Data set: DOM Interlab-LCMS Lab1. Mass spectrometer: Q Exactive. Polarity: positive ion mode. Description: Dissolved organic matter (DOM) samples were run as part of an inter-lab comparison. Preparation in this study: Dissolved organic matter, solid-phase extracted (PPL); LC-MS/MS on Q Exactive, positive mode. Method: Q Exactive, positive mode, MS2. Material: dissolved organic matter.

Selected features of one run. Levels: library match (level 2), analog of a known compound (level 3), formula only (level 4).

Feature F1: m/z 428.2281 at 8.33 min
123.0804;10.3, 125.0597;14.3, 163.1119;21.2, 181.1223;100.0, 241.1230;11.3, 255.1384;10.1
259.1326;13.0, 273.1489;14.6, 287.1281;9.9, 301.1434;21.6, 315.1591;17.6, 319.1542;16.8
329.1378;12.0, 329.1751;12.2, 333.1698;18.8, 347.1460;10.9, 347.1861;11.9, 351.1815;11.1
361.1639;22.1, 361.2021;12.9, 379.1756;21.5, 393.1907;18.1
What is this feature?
Ion C21H34NO8+, likely [M+NH4]+ of C21H30O8; structure open. Estimated probability 0.96.
Peaks: 123.0804 C8H11O+; 125.0597 C7H9O2+; 163.1119 C11H15O+; 181.1223 C11H17O2+; 301.1434 C18H21O4+; 315.1591 C19H23O4+; 319.1542 C18H23O5+; 329.1378 C19H21O5+ loss of C2H13NO3; 329.1751 C20H25O4+ loss of CH9NO4; 333.1698 C19H25O5+ loss of C2H9NO3; 347.1861 C20H27O5+ loss of CH7NO3; 351.1815 C19H27O6+ loss of C2H7NO2; 361.1639 C20H25O6+ loss of CH9NO2; 379.1756 C20H27O7+ loss of CH7NO; 393.1907 C21H29O7+ loss of H2O + NH3

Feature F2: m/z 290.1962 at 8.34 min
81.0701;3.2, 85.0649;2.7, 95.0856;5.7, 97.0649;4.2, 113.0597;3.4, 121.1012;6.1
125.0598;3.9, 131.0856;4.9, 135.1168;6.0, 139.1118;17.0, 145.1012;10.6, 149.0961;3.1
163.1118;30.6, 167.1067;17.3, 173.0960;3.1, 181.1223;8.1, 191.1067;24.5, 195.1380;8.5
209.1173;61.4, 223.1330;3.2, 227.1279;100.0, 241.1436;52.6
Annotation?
The ion is C14H28NO5+. Estimated probability 1.00.
Peaks: 95.0856 C7H11+; 97.0649 C6H9O+; 121.1012 C9H13+; 131.0856 C10H11+; 135.1168 C10H15+; 139.1118 C9H15O+; 145.1012 C11H13+; 163.1118 C11H15O+; 181.1223 C11H17O2+; 191.1067 C12H15O2+ loss of C2H13NO3; 195.1380 C12H19O2+ loss of C2H9NO3; 209.1173 C12H17O3+ loss of C2H11NO2; 227.1279 C12H19O4+ loss of C2H9NO; 241.1436 C13H21O4+ loss of CH7NO

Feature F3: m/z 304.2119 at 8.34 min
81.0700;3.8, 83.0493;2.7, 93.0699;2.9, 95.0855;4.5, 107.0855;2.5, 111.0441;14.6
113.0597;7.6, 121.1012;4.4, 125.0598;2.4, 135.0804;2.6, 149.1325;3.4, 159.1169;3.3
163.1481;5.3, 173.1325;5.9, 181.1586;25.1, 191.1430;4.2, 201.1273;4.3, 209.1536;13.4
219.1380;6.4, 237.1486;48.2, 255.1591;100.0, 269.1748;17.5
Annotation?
The ion is C15H30NO5+. Estimated probability 1.00.
Peaks: 95.0855 C7H11+; 111.0441 C6H7O2+; 113.0597 C6H9O2+; 121.1012 C9H13+; 163.1481 C12H19+; 173.1325 C13H17+; 181.1586 C12H21O+; 191.1430 C13H19O+; 201.1273 C14H17O+; 209.1536 C13H21O2+ loss of C2H9NO3; 219.1380 C14H19O2+ loss of CH11NO3; 237.1486 C14H21O3+ loss of CH9NO2; 255.1591 C14H23O4+ loss of CH7NO; 269.1748 C15H25O4+ loss of H2O + NH3

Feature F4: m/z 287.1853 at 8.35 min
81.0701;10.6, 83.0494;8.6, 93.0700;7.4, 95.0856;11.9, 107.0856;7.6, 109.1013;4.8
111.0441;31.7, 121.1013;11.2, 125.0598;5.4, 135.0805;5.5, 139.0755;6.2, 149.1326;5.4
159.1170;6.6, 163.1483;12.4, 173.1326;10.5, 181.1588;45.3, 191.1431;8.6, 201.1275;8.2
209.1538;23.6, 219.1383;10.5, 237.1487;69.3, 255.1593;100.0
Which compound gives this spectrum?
Ion C15H27O5+, likely [M+H]+ of C15H26O5; structure open. Estimated probability 0.98.
Peaks: 81.0701 C6H9+; 83.0494 C5H7O+; 93.0700 C7H9+; 95.0856 C7H11+; 107.0856 C8H11+; 109.1013 C8H13+; 111.0441 C6H7O2+; 121.1013 C9H13+; 125.0598 C7H9O2+; 135.0805 C9H11O+; 139.0755 C8H11O2+; 149.1326 C11H17+; 159.1170 C12H15+; 163.1483 C12H19+; 173.1326 C13H17+; 181.1588 C12H21O+; 191.1431 C13H19O+ loss of C2H8O4; 201.1275 C14H17O+ loss of CH10O4; 209.1538 C13H21O2+ loss of C2H6O3; 219.1383 C14H19O2+ loss of CH8O3; 237.1487 C14H21O3+ loss of CH6O2; 255.1593 C14H23O4+ loss of CH4O
Candidates for C15H26O5 [M+H]+, with the chance of each: COC(=O)CCC(=O)CCCCCCCCCC(=O)O (in silico) 0.06; 4-oxopentadecanedioic acid, O=C(O)CCCCCCCCCCC(=O)CCC(=O)O 0.04; not listed 0.90

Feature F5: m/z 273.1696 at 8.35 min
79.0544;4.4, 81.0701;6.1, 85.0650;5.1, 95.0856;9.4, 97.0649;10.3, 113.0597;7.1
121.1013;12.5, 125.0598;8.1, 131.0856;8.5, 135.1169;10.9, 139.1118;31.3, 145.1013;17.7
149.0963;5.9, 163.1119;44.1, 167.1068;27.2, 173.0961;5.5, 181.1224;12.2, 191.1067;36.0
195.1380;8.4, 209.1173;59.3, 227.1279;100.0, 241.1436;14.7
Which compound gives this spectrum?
Ion C14H25O5+, likely [M+H]+ of C14H24O5; structure open. Estimated probability 1.00.
Peaks: 79.0544 C6H7+; 81.0701 C6H9+; 85.0650 C5H9O+; 95.0856 C7H11+; 97.0649 C6H9O+; 113.0597 C6H9O2+; 121.1013 C9H13+; 125.0598 C7H9O2+; 131.0856 C10H11+; 135.1169 C10H15+; 139.1118 C9H15O+; 145.1013 C11H13+; 149.0963 C10H13O+; 163.1119 C11H15O+; 167.1068 C10H15O2+; 173.0961 C12H13O+; 181.1224 C11H17O2+ loss of C3H8O3; 191.1067 C12H15O2+ loss of C2H10O3; 195.1380 C12H19O2+ loss of C2H6O3; 209.1173 C12H17O3+ loss of C2H8O2; 227.1279 C12H19O4+ loss of C2H6O; 241.1436 C13H21O4+ loss of CH4O

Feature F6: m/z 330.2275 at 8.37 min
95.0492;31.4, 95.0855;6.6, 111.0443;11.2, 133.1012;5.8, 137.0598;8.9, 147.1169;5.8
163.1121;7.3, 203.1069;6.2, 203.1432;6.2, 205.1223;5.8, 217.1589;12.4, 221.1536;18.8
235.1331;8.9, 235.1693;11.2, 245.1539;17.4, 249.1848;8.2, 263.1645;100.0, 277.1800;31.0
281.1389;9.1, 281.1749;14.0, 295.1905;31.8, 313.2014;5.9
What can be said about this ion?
The ion is C17H32NO5+. Estimated probability 1.00.
Peaks: 95.0492 C6H7O+; 95.0855 C7H11+; 111.0443 C6H7O2+; 133.1012 C10H13+; 137.0598 C8H9O2+; 147.1169 C11H15+; 163.1121 C11H15O+; 203.1432 C14H19O+; 217.1589 C15H21O+; 221.1536 C14H21O2+; 235.1331 C14H19O3+ loss of C3H13NO2; 235.1693 C15H23O2+ loss of C2H9NO3; 245.1539 C16H21O2+ loss of CH11NO3; 249.1848 C16H25O2+ loss of CH7NO3; 263.1645 C16H23O3+ loss of CH9NO2; 277.1800 C17H25O3+ loss of 2 H2O + NH3; 281.1749 C16H25O4+ loss of CH7NO; 295.1905 C17H27O4+ loss of H2O + NH3; 313.2014 C17H29O5+ loss of NH3

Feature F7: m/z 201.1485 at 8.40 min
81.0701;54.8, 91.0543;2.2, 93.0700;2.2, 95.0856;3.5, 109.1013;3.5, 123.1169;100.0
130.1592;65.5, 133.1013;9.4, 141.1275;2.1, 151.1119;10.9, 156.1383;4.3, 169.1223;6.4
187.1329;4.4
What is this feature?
Ion C11H21O3+, likely [M+H]+ of C11H20O3; structure open. Estimated probability 0.94.
Peaks: 81.0701 C6H9+; 123.1169 C9H15+ loss of C2H6O3; 133.1013 C10H13+ loss of CH8O3; 151.1119 C10H15O+ loss of CH6O2; 169.1223 C10H17O2+ loss of CH4O; 187.1329 C10H19O3+ loss of CH2

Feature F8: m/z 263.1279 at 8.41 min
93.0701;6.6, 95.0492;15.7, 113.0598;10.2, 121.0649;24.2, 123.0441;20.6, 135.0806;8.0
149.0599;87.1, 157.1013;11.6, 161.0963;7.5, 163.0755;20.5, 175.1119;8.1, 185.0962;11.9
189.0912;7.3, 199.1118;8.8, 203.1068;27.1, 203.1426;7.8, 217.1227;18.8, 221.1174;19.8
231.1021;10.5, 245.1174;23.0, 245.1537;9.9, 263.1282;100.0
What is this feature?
The ion is C15H19O4+. Estimated probability 1.00.
Peaks: 93.0701 C7H9+; 95.0492 C6H7O+; 113.0598 C6H9O2+; 121.0649 C8H9O+; 123.0441 C7H7O2+; 135.0806 C9H11O+; 149.0599 C9H9O2+; 157.1013 C12H13+; 161.0963 C11H13O+; 163.0755 C10H11O2+; 175.1119 C12H15O+ loss of C3H4O3; 185.0962 C13H13O+ loss of C2H6O3; 189.0912 C12H13O2+ loss of C3H6O2; 199.1118 C14H15O+ loss of CH2O2 + H2O; 203.1068 C13H15O2+ loss of C2H4O2; 217.1227 C14H17O2+ loss of CH2O2; 221.1174 C13H17O3+ loss of C2H2O; 231.1021 C14H15O3+ loss of CH4O; 245.1174 C15H17O3+ loss of H2O; 263.1282 C15H19O4+ (precursor)

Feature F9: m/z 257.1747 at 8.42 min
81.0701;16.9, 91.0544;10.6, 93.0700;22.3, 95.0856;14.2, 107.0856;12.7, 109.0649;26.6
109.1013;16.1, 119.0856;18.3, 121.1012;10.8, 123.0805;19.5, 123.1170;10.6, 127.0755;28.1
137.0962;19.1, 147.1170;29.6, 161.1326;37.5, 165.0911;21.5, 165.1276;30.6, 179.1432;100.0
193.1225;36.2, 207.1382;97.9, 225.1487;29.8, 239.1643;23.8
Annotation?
The ion is C14H25O4+. Estimated probability 1.00.
Peaks: 81.0701 C6H9+; 91.0544 C7H7+; 93.0700 C7H9+; 95.0856 C7H11+; 107.0856 C8H11+; 109.0649 C7H9O+; 109.1013 C8H13+; 119.0856 C9H11+; 121.1012 C9H13+; 123.0805 C8H11O+; 123.1170 C9H15+; 127.0755 C7H11O2+; 137.0962 C9H13O+; 147.1170 C11H15+; 161.1326 C12H17+ loss of C2H8O4; 165.1276 C11H17O+ loss of C3H8O3; 179.1432 C12H19O+ loss of C2H6O3; 193.1225 C12H17O2+ loss of C2H8O2; 207.1382 C13H19O2+ loss of CH6O2; 225.1487 C13H21O3+ loss of CH4O; 239.1643 C14H23O3+ loss of H2O

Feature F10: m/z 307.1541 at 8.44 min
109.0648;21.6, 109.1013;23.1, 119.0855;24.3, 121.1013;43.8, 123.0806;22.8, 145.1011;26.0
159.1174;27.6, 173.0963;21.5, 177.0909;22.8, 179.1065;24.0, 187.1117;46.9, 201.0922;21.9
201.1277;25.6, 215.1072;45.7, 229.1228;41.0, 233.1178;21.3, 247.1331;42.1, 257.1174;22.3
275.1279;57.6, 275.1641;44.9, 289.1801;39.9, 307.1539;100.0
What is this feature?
The ion is C17H23O5+. Estimated probability 1.00.
Peaks: 109.0648 C7H9O+; 109.1013 C8H13+; 119.0855 C9H11+; 121.1013 C9H13+; 123.0806 C8H11O+; 145.1011 C11H13+; 159.1174 C12H15+; 173.0963 C12H13O+; 177.0909 C11H13O2+; 179.1065 C11H15O2+; 187.1117 C13H15O+; 201.0922 C13H13O2+; 201.1277 C14H17O+; 215.1072 C14H15O2+ loss of C3H8O3; 229.1228 C15H17O2+ loss of C2H6O3; 233.1178 C14H17O3+ loss of C3H6O2; 247.1331 C15H19O3+ loss of C2H4O2; 257.1174 C16H17O3+ loss of CH6O2; 275.1279 C16H19O4+ loss of CH4O; 307.1539 C17H23O5+ (precursor)

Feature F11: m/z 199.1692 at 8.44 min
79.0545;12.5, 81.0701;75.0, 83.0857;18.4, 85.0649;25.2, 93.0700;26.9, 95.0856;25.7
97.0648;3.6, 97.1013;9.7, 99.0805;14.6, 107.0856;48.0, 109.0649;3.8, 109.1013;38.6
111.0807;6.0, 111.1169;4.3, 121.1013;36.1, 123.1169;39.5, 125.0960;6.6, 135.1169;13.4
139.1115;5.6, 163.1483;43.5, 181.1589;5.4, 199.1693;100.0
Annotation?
The ion is C12H23O2+. Estimated probability 1.00.
Peaks: 79.0545 C6H7+; 81.0701 C6H9+; 83.0857 C6H11+; 85.0649 C5H9O+; 93.0700 C7H9+; 95.0856 C7H11+; 97.0648 C6H9O+; 97.1013 C7H13+; 99.0805 C6H11O+; 107.0856 C8H11+ loss of C4H12O2; 109.0649 C7H9O+ loss of C5H14O; 109.1013 C8H13+ loss of C4H10O2; 111.0807 C7H11O+ loss of C5H12O; 111.1169 C8H15+ loss of C4H8O2; 121.1013 C9H13+ loss of C3H10O2; 123.1169 C9H15+ loss of C3H8O2; 125.0960 C8H13O+ loss of C4H10O; 135.1169 C10H15+ loss of C2H8O2; 139.1115 C9H15O+ loss of C3H8O; 163.1483 C12H19+ loss of 2 H2O; 181.1589 C12H21O+ loss of H2O; 199.1693 C12H23O2+ (precursor)

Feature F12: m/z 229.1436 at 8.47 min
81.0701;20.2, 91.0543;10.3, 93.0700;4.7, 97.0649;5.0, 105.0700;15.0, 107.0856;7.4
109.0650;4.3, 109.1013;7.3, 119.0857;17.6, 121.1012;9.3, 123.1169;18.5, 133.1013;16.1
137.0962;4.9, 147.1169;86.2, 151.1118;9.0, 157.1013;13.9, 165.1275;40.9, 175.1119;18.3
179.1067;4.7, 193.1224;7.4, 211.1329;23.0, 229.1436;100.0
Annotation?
Tentative: FA 12:2;O2 (C12H20O4, [M+H]+).
Peaks: 81.0701 C6H9+; 91.0543 C7H7+; 93.0700 C7H9+; 97.0649 C6H9O+; 105.0700 C8H9+; 107.0856 C8H11+; 109.0650 C7H9O+; 109.1013 C8H13+; 119.0857 C9H11+; 121.1012 C9H13+; 123.1169 C9H15+; 133.1013 C10H13+ loss of C2H8O4; 147.1169 C11H15+ loss of CH6O4; 157.1013 C12H13+ loss of H8O4; 165.1275 C11H17O+ loss of CH2O2 + H2O; 175.1119 C12H15O+ loss of 3 H2O; 193.1224 C12H17O2+ loss of 2 H2O; 229.1436 C12H21O4+ (precursor)
